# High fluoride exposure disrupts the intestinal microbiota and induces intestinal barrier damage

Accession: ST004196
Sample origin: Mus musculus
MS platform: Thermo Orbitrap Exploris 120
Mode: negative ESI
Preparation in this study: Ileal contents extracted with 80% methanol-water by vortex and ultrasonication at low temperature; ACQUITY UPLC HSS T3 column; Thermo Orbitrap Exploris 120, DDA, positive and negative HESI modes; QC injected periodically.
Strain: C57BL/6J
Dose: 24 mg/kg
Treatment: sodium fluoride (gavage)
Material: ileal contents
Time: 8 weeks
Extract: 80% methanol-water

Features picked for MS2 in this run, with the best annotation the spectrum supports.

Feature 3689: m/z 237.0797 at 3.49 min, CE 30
{"mz": [80.9651,237.0799], "height": [100,83], "annotation": ["HO3S- (C9H16O2 lost)","C9H17O5S- (precursor)"]}
Result: C9H17O5S-; most likely C9H18O5S as [M-H]-. No structure assigned. Confidence 1.00.
Candidates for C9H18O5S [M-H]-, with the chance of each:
CCCCCCOC(=O)CCS(=O)(=O)O (in silico) (5%)
1-hydroxy-3-oxononane-1-sulfonic acid, CCCCCCC(=O)CC(O)S(=O)(=O)O (4%)
CCCCCCC(CC(=O)O)S(=O)(=O)O (in silico) (3%)
none of these (88%)

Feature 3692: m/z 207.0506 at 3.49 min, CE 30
{"mz": [59.0136,73.0293,79.9574,80.9651,87.0088,89.0242,101.9407,117.9354,127.8701,133.0509,145.9305,161.0452,162.9827,163.0434,163.0590], "height": [22,46,10,34,6,5,12,11,10,15,14,100,19,4,21], "annotation": ["C2H3O2- (C5H8O5 lost)","C3H5O2- (C4H6O5 lost)","","","C3H3O3- (C4H8O4 lost)","C3H5O3- (C4H6O4 lost)","","","","C5H9O4- (C2H2O3 lost)","","C6H9O5- (CH2O2 lost)","","",""]}
Result: The ion is C7H11O7-. Confidence 1.00.

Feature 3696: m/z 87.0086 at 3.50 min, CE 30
{"mz": [41.0033,43.0189,59.0137,87.0086], "height": [2,5,1,100], "annotation": ["C2HO- (CH2O2 lost)","C2H3O- (CO2 lost)","C2H3O2- (CO lost)","C3H3O3- (precursor)"]}
Result: The ion is C3H3O3-. Confidence 1.00.

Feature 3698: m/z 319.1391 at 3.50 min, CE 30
{"mz": [57.0346,59.0139,71.0139,72.0172,75.0087,76.0123,79.9573,80.9653,85.0293,86.0327,87.0088,96.9601,99.0094,113.0242,114.0274,129.0188,157.0150,233.0869,241.0502,290.0807,302.1335,319.1371], "height": [5,16,22,6,100,15,27,18,54,10,18,12,5,77,34,6,6,13,6,5,11,29], "annotation": ["C3H5O-","C2H3O2-","C3H3O2-","","C2H3O3-","","","","C4H5O2-","","C3H3O3-","","C4H3O3-","C5H5O3-","","C5H5O4- (C9H18O4 lost)","","","","","","C14H23O8- (precursor)"]}
Result: C14H23O8-; most likely C14H24O8 as [M-H]-. No structure assigned. Confidence 0.94.

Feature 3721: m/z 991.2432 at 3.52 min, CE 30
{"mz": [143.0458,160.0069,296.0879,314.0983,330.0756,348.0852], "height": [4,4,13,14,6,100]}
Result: No confident match or formula.

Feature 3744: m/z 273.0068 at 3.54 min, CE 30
{"mz": [96.9600,149.0603,178.0267,193.0503,273.0087], "height": [5,5,5,100,5], "annotation": ["HO4S- (C10H8O3 lost)","C9H9O2- (CO5S lost)","","C10H9O4- (SO3 lost)","C10H9O7S- (precursor)"]}
Result: C10H9O7S-; most likely C10H10O7S as [M-H]-. No structure assigned. Confidence 0.99.
Candidates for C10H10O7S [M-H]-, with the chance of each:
ferulic acid 4-sulfate, COc1cc(C=CC(=O)O)ccc1OS(=O)(=O)O (48%)
Isoferulic acid 3-sulfate, COc1ccc(C=CC(=O)O)cc1OS(=O)(=O)O (9%)
none of these (43%)

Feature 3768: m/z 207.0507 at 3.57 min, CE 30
{"mz": [59.0138,73.0294,79.9572,80.9653,90.9804,101.9408,117.9354,125.8729,133.0505,145.9307,161.0452,162.0546,162.9828,163.0585,207.0486], "height": [22,33,13,12,4,10,10,5,17,7,100,5,15,11,8], "annotation": ["C2H3O2- (C5H8O5 lost)","C3H5O2- (C4H6O5 lost)","","","","","","","C5H9O4- (C2H2O3 lost)","","C6H9O5- (CH2O2 lost)","","","","C7H11O7- (precursor)"]}
Result: The ion is C7H11O7-. Confidence 1.00.

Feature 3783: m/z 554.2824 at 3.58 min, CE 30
{"mz": [114.0563,115.0512,116.9283,117.0193,155.0457,211.1086,254.1147,380.2294,409.2799,422.2399,466.2300,492.2433,510.2560,554.2897], "height": [3,5,4,4,7,23,6,5,4,28,100,4,55,13], "annotation": ["","C4H7N2O2-","","","C6H7N2O3-","C10H15N2O3-","C11H16N3O4-","C18H30N5O4- (C7H10O5 lost)","","C20H32N5O5- (C5H8O4 lost)","C21H32N5O7- (C4H8O2 lost)","","C23H36N5O8- (C2H4O lost)",""]}
Result: C25H40N5O9-; most likely C25H41N5O9 as [M-H]-. No structure assigned. Class: Polypeptides. Confidence 0.98.
Candidates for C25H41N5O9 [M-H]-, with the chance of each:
CC(=O)NC(C(=O)NC(C(=O)NC(C(=O)N1CCCC1C(=O)N1CCCC1C(=O)O)C(C)C)C(C)O)C(C)O (in silico) (20%)
none of these (80%)

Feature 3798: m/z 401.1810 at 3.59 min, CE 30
{"mz": [57.0342,59.0137,71.0139,75.0087,80.9649,85.0294,87.0084,89.0243,101.0243,113.0242,119.0344,137.0963,175.0238,177.1272,179.0551,193.0351,221.1180,225.1488,239.1284,239.1599,273.0441,281.1385,357.2103,365.1954,401.1788], "height": [1,3,2,3,1,2,1,3,2,5,2,1,1,1,1,1,3,1,19,1,1,2,1,1,100], "annotation": ["","C2H3O2-","C3H3O2-","C2H3O3-","","C4H5O2-","C3H3O3-","C3H5O3-","C4H5O3-","C5H5O3-","C4H7O4-","","C6H7O6-","C12H17O-","","","C13H17O3- (C6H12O6 lost)","","C13H19O4- (C6H10O5 lost)","","","C15H21O5- (C4H8O4 lost)","","","C19H29O9- (precursor)"]}
Result: C19H29O9-; most likely C19H30O9 as [M-H]-. No structure assigned. Confidence 0.95.

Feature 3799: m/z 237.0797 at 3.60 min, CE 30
{"mz": [80.9650,237.0799], "height": [92,100], "annotation": ["HO3S- (C9H16O2 lost)","C9H17O5S- (precursor)"]}
Result: C9H17O5S-; most likely C9H18O5S as [M-H]-. No structure assigned. Confidence 1.00.
Candidates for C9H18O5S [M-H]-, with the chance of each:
CCCCCCOC(=O)CCS(=O)(=O)O (in silico) (5%)
1-hydroxy-3-oxononane-1-sulfonic acid, CCCCCCC(=O)CC(O)S(=O)(=O)O (4%)
CCCCCCC(CC(=O)O)S(=O)(=O)O (in silico) (3%)
none of these (88%)

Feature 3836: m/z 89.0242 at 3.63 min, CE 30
{"mz": [41.0033,43.0189,59.0137,71.0137,87.0086,89.0242], "height": [2,14,2,1,1,100], "annotation": ["C2HO- (CH4O2 lost)","C2H3O- (CH2O2 lost)","C2H3O2- (CH2O lost)","C3H3O2- (H2O lost)","","C3H5O3- (precursor)"]}
Result: The ion is C3H5O3-. Confidence 1.00.

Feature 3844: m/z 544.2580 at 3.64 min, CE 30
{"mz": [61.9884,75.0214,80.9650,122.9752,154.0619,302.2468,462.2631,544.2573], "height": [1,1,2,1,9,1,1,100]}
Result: No annotation.

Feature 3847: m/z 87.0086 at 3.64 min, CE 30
{"mz": [41.0032,43.0188,51.9614,54.0619,87.0086], "height": [2,6,1,1,100], "annotation": ["C2HO- (CH2O2 lost)","C2H3O- (CO2 lost)","","","C3H3O3- (precursor)"]}
Result: The ion is C3H3O3-. Confidence 1.00.

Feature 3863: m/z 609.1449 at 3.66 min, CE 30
{"mz": [269.0450,270.0476], "height": [100,4], "annotation": ["C15H9O5-",""]}
Result: The ion is C27H29O16-. Confidence 0.99.

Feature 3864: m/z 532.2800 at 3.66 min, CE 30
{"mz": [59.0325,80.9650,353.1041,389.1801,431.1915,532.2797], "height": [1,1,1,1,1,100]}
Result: Not annotated.

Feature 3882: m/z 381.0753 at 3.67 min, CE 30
{"mz": [79.9573,80.9651,222.0435,255.1133,257.1283,301.1193], "height": [19,10,3,100,5,4], "annotation": ["","HO3S-","","C15H15N2O2- (CH2O5S lost)","C15H17N2O2- (CO5S lost)",""]}
Result: Formula C16H18N2O7S ([M-H]-), rings plus double bonds: 9. No structure assigned.

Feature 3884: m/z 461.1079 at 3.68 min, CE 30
{"mz": [80.9651,252.0421,253.0500,254.0540,341.0129,341.0657,371.0766,415.1028,461.1021], "height": [7,11,100,3,4,93,35,55,17], "annotation": ["","C15H8O4-•","C15H9O4-","","","C18H13O7- (C4H8O4 lost)","C19H15O8- (C3H6O3 lost)","C21H19O9- (CH2O2 lost)",""]}
Result: The ion is C22H21O11-. Confidence 1.00.

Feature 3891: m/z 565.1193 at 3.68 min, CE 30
{"mz": [85.0293,111.0086,129.0190,147.0296,173.0088,175.0399,191.0193,193.0502,197.0451,209.0296,253.0500,254.0534,265.0713,327.0717,359.1491,361.1642,419.2285], "height": [100,12,58,22,8,3,12,30,28,4,10,12,9,5,11,13,3], "annotation": ["C4H5O2-","C5H3O3-","C5H5O4-","C5H7O5-","C6H5O6-","","C6H7O7-","C10H9O4-","C9H9O5-","","C15H9O4-","","C13H13O6-","C14H15O9-","","",""]}
Result: C25H25O15-; most likely C25H26O15 as [M-H]-. No structure assigned. Class: Organooxygen compounds. Confidence 0.98.
Candidates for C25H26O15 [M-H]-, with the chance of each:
COc1cc(C=CC(=O)OC(C(=O)O)C(O)C(O)C(OC(=O)c2cc(OC)c(O)c(OC)c2)C(=O)O)ccc1O (in silico) (9%)
COc1cc(C=CC(=O)OC(C(O)C(=O)O)C(O)C(OC(=O)c2cc(OC)c(O)c(OC)c2)C(=O)O)ccc1O (in silico) (4%)
COc1cc(C=CC(=O)OC(C(OC(=O)c2cc(OC)c(O)c(OC)c2)C(=O)O)C(O)C(O)C(=O)O)ccc1O (in silico) (3%)
none of these (84%)

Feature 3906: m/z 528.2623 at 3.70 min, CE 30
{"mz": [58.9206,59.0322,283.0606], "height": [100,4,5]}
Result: Not annotated.

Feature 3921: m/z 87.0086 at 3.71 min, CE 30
{"mz": [41.0032,43.0189,59.0138,87.0086], "height": [2,5,1,100], "annotation": ["C2HO- (CH2O2 lost)","C2H3O- (CO2 lost)","C2H3O2- (CO lost)","C3H3O3- (precursor)"]}
Result: The ion is C3H3O3-. Confidence 1.00.

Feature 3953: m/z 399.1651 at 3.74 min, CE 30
{"mz": [59.0137,71.0138,75.0086,79.9573,80.9653,85.0299,89.0241,101.0241,103.0036,113.0243,119.0350,160.0894,173.0971,175.1124,219.1021,269.0943,270.0988], "height": [31,12,5,4,9,4,29,13,3,16,14,6,4,94,100,4,8], "annotation": ["C2H3O2-","C3H3O2-","C2H3O3-","","","","C3H5O3-","C4H5O3-","","C5H5O3-","C4H7O4-","","C12H13O-","C12H15O-","C13H15O3- (C6H12O6 lost)","",""]}
Result: C19H27O9-; most likely C19H28O9 as [M-H]-. No structure assigned. Confidence 0.97.
Candidates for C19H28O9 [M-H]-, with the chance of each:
Hexose +, CC1=CC(=O)CC(C)(C)C1(O)C=CC(=O)COC1OC(CO)C(O)C(O)C1O (10%)
none of these (90%)

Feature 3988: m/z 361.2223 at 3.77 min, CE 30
{"mz": [59.0138,75.0086,79.9572,80.9651,85.0292,87.0449,113.0244,171.1021,181.0857,185.1175,195.1013,201.1125,209.1189,211.1337,229.1162,229.1441,237.1487,255.1600,261.1472,273.1707,279.1606,325.2021,329.1125,343.2112,361.2217], "height": [1,2,2,7,1,3,3,3,1,1,1,3,2,3,1,16,3,2,1,11,1,2,1,3,100], "annotation": ["C2H3O2-","C2H3O3-","","","C4H5O2-","C4H7O2-","C5H5O3-","C9H15O3- (C9H18O4 lost)","C10H13O3- (C8H20O4 lost)","C10H17O3- (C8H16O4 lost)","C11H15O3- (C7H18O4 lost)","C10H17O4- (C8H16O3 lost)","","C12H19O3- (C6H14O4 lost)","","C12H21O4- (C6H12O3 lost)","","C14H23O4- (C4H10O3 lost)","","C14H25O5- (C4H8O2 lost)","","C18H29O5- (2 H2O lost)","","C18H31O6- (H2O lost)","C18H33O7- (precursor)"]}
Result: C18H33O7-; most likely C18H34O7 as [M-H]-. No structure assigned. Confidence 0.99.
Candidates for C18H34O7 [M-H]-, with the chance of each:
CCC(O)C(O)CC(O)C(O)C=CC(O)CCCCCCCC(=O)O (in silico) (7%)
CCC(O)C(O)CC1OC(C(O)CCCCCCCC(=O)O)CC1O (in silico) (4%)
none of these (89%)
